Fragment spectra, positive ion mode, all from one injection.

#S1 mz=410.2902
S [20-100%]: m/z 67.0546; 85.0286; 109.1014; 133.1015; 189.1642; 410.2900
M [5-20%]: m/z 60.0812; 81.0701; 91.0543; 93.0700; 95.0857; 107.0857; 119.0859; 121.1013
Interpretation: CAR 16:3;O, C23H39NO5, [M+H]+; acylcarnitine by its class-specific fragments. RT 261 s.
Assigned peaks: 60.0812 C3H10N+; 67.0546 C5H7+; 81.0701 C6H9+; 85.0286 C4H5O2+; 91.0543 C7H7+; 93.0700 C7H9+; 95.0857 C7H11+; 107.0857 C8H11+; 109.1014 C8H13+; 119.0859 C9H11+; 121.1013 C9H13+; 133.1015 C10H13+; 189.1642 C14H21+; 410.2900 C23H40NO5+ (precursor)

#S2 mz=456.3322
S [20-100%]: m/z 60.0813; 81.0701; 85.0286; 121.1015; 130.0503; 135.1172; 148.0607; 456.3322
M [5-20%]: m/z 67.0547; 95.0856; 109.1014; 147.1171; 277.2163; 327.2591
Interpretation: Lipid: CAR 18:2;O2 (C25H45NO6, [M+H]+). Only the carbons, unsaturation and extra oxygens of the chain are known. RT 261 s.
Assigned peaks: 60.0813 C3H10N+; 67.0547 C5H7+; 81.0701 C6H9+; 85.0286 C4H5O2+; 95.0856 C7H11+; 109.1014 C8H13+; 121.1015 C9H13+; 130.0503 C5H8NO3+; 135.1172 C10H15+; 147.1171 C11H15+; 148.0607 C5H10NO4+; 277.2163 C18H29O2+; 456.3322 C25H46NO6+ (precursor)

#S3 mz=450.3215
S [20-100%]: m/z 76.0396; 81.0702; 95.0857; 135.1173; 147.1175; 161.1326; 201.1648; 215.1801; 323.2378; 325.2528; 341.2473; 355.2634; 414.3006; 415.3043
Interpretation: Formula C26H43NO5, ion [M+H]+. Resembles Glycoursodeoxycholic acid (CC(CCC(=O)NCC(=O)O)C1CCC2C3C(O)CC4CC(O)CCC4(C)C3CCC12C) but not peak for peak; possibly an isomer. Could also be glycodeoxycholic acid (CC(CCC(=O)NCC(=O)O)C1CCC2C3CCC4CC(O)CCC4(C)C3CC(O)C12C). RT 261 s.
Assigned peaks: 76.0396 C2H6NO2+; 81.0702 C6H9+; 95.0857 C7H11+; 135.1173 C10H15+; 147.1175 C11H15+; 161.1326 C12H17+; 201.1648 C15H21+; 215.1801 C16H23+; 414.3006 C26H40NO3+ (loss of 2 H2O)

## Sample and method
Species: Homo sapiens
Acquired on: Q Exactive
Preparation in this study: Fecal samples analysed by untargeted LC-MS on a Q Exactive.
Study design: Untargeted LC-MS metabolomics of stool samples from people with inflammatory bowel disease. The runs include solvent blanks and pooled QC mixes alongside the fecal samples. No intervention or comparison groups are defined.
Clinical group: inflammatory bowel disease
Material: feces
Data set: IBD Stool Samples Metabolomics
Keywords: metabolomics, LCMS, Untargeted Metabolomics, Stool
